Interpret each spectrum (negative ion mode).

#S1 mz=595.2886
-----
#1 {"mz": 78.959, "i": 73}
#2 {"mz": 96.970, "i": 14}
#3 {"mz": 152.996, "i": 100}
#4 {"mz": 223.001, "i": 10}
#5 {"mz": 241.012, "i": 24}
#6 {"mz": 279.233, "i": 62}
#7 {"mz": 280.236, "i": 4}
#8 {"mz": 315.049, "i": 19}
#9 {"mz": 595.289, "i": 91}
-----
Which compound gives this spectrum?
Lipid: LPI 18:2 (C27H49O12P, [M-H]-). Collision energy 27.5.
Peak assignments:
595.289 = C27H48O12P- precursor
315.049 = C9H16O10P-
241.012 = C6H10O8P-
223.001 = C6H8O7P-
152.996 = C3H6O5P-
96.970 = H2O4P-
78.959 = O3P-

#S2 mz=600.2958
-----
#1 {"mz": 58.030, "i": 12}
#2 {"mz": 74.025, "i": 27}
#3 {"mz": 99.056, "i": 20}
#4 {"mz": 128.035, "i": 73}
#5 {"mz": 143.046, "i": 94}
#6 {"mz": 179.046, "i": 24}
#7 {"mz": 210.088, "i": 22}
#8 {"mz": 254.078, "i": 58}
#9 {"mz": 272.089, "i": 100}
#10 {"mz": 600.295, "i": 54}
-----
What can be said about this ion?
C28H46N3O9S-; most likely C28H47N3O9S as [M-H]-. No structure assigned. Class: Carboxylic acids and derivatives. Collision energy 27.5.
Peak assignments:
600.295 = C28H46N3O9S- precursor
179.046 = C8H7N2O3-
143.046 = C5H7N2O3-
128.035 = C5H6NO3-
99.056 = C4H7N2O-
74.025 = C2H4NO2-
58.030 = C2H4NO-

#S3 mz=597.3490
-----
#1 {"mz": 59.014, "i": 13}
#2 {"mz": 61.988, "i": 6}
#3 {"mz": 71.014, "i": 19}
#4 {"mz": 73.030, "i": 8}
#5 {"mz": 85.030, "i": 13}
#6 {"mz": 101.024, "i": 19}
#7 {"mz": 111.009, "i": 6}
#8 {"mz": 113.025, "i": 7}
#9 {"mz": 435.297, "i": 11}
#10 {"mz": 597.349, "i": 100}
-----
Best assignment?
Composition C28H53O13-; not identified further. Collision energy 27.5.
Peak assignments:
597.349 = C28H53O13- precursor
435.297 = C22H43O8- (loss of C6H10O5)
113.025 = C5H5O3-
111.009 = C5H3O3-
101.024 = C4H5O3-
85.030 = C4H5O2-
73.030 = C3H5O2-
71.014 = C3H3O2-
59.014 = C2H3O2-

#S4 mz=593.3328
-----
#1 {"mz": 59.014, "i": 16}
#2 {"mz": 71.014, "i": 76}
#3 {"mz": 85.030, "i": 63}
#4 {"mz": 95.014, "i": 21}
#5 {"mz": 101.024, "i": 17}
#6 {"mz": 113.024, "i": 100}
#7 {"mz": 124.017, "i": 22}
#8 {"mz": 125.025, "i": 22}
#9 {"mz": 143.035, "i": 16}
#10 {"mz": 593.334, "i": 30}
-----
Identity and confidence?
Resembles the [M-H]- spectrum of a known compound (C=CC1(C)C=C2CCC3C(C)(C)C(OC4OC(CO)C(O)C4O)CCC3(C)C2CC1OC1OC(C)C(O)C(O)C1O, m/z 581.3331); the precursor differs by +C. Ion C32H49O10-, neutral C32H50O10. The scaffold is a hypothesis. Collision energy 27.5.
Peak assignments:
593.334 = C32H49O10- precursor
143.035 = C6H7O4-
125.025 = C6H5O3-
113.024 = C5H5O3-
101.024 = C4H5O3-
95.014 = C5H3O2-
85.030 = C4H5O2-
71.014 = C3H3O2-
59.014 = C2H3O2-

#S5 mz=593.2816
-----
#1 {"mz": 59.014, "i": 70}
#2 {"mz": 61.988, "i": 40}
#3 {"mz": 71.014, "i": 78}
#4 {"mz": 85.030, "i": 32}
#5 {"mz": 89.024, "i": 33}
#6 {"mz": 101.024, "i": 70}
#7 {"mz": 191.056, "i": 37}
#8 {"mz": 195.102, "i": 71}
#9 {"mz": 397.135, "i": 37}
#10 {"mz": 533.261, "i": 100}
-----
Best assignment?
Composition C27H45O14-; not identified further. Collision energy 27.5.
Peak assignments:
533.261 = C25H41O12- (loss of C2H4O2)
195.102 = C11H15O3-
191.056 = C7H11O6-
101.024 = C4H5O3-
89.024 = C3H5O3-
85.030 = C4H5O2-
71.014 = C3H3O2-
59.014 = C2H3O2-

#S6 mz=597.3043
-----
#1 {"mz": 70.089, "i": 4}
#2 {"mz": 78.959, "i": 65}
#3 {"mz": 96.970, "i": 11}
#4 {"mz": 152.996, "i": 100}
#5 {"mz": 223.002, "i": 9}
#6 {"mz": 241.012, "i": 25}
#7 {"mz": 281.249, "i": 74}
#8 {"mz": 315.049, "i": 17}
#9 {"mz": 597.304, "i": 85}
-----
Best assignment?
LPI 18:1, C27H51O12P, [M-H]-; lysophosphatidylinositol by its class-specific fragments. Collision energy 27.5.
Peak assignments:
597.304 = C27H50O12P- precursor
315.049 = C9H16O10P-
281.249 = C18H33O2-
241.012 = C6H10O8P-
223.002 = C6H8O7P-
152.996 = C3H6O5P-
96.970 = H2O4P-
78.959 = O3P-

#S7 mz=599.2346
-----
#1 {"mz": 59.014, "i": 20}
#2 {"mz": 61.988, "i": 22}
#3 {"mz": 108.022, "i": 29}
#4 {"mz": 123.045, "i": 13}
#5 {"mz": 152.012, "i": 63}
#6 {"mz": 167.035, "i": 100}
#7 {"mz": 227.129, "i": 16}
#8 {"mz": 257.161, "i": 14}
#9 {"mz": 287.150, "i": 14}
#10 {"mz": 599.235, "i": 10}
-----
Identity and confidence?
Composition C28H39O14-; not identified further. Collision energy 27.5.
Peak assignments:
599.235 = C28H39O14- precursor
287.150 = C14H23O6-
227.129 = C12H19O4-
167.035 = C8H7O4-
152.012 = C7H4O4-•
123.045 = C7H7O2-
108.022 = C6H4O2-•
59.014 = C2H3O2-

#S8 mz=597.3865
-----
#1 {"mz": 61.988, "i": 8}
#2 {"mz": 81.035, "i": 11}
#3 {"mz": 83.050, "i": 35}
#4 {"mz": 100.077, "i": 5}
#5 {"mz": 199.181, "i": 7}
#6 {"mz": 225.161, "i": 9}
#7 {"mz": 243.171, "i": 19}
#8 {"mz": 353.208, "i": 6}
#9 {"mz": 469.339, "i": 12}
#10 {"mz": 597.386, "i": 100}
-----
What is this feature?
Composition C30H53N4O8-; not identified further. Collision energy 27.5.
Peak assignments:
597.386 = C30H53N4O8- precursor
199.181 = C11H23N2O-
100.077 = C5H10NO-
83.050 = C5H7O-
81.035 = C5H5O-

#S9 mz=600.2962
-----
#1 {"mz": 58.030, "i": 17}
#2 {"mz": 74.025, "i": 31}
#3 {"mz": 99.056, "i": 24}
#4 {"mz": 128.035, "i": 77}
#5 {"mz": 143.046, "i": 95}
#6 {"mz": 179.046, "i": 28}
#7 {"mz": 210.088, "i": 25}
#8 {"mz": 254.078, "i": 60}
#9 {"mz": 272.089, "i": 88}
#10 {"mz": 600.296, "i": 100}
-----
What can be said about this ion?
C28H46N3O9S-; most likely C28H47N3O9S as [M-H]-. No structure assigned. Class: Carboxylic acids and derivatives. Collision energy 27.5.
Peak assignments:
600.296 = C28H46N3O9S- precursor
210.088 = C9H12N3O3-
179.046 = C8H7N2O3-
143.046 = C5H7N2O3-
128.035 = C5H6NO3-
99.056 = C4H7N2O-
74.025 = C2H4NO2-
58.030 = C2H4NO-

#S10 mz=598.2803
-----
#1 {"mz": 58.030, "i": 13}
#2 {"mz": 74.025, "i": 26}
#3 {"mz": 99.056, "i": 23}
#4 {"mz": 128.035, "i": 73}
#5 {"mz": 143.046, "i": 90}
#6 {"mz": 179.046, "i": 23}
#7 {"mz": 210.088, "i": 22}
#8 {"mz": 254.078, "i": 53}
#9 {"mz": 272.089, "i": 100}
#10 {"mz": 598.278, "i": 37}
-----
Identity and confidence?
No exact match. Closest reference: 14,15-LTC4 (LMFA03020031), CCCCCC(O)C(C=CC=CC=CCC=CCCCC(=O)O)SCC(N=C(O)CCC(N)C(=O)O)C(O)=NCC(=O)O ([M-H]- 624.2960), shifted by -26.0157 (-C2H2). Ion C28H44N3O9S-, neutral C28H45N3O9S. Likely change: C2H2 fewer. Collision energy 27.5.
Peak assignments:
598.278 = C28H44N3O9S- precursor
179.046 = C8H7N2O3-
143.046 = C5H7N2O3-
128.035 = C5H6NO3-
99.056 = C4H7N2O-
74.025 = C2H4NO2-
58.030 = C2H4NO-

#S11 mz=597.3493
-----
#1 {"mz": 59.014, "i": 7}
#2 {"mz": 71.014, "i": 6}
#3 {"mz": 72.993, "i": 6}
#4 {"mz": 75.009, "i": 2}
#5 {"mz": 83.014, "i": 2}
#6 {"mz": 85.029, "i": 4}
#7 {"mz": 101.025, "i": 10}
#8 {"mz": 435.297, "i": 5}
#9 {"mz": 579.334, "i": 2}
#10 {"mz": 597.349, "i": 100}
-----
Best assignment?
Composition C28H53O13-; not identified further. Collision energy 27.5.
Peak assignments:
597.349 = C28H53O13- precursor
435.297 = C22H43O8- (loss of C6H10O5)
101.025 = C4H5O3-
85.029 = C4H5O2-
83.014 = C4H3O2-
75.009 = C2H3O3-
72.993 = C2HO3-
71.014 = C3H3O2-
59.014 = C2H3O2-

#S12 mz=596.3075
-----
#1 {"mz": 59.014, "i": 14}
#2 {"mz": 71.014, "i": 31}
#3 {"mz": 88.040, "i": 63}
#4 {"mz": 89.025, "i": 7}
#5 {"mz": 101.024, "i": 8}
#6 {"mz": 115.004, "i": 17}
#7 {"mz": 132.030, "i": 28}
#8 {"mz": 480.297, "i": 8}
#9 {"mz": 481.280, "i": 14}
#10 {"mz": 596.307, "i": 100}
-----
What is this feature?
C30H46NO11-; most likely C30H47NO11 as [M-H]-. No structure assigned. Collision energy 27.5.
Peak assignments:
596.307 = C30H46NO11- precursor
480.297 = C26H42NO7- (loss of C4H4O4)
132.030 = C4H6NO4-
115.004 = C4H3O4-
101.024 = C4H5O3-
89.025 = C3H5O3-
88.040 = C3H6NO2-
71.014 = C3H3O2-
59.014 = C2H3O2-

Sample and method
Species named by the depositors: Lycium chinense
Instrument: Q Exactive
Data set: Reference metabolome of Lycium chinense, several tissues, redundant spectra removed
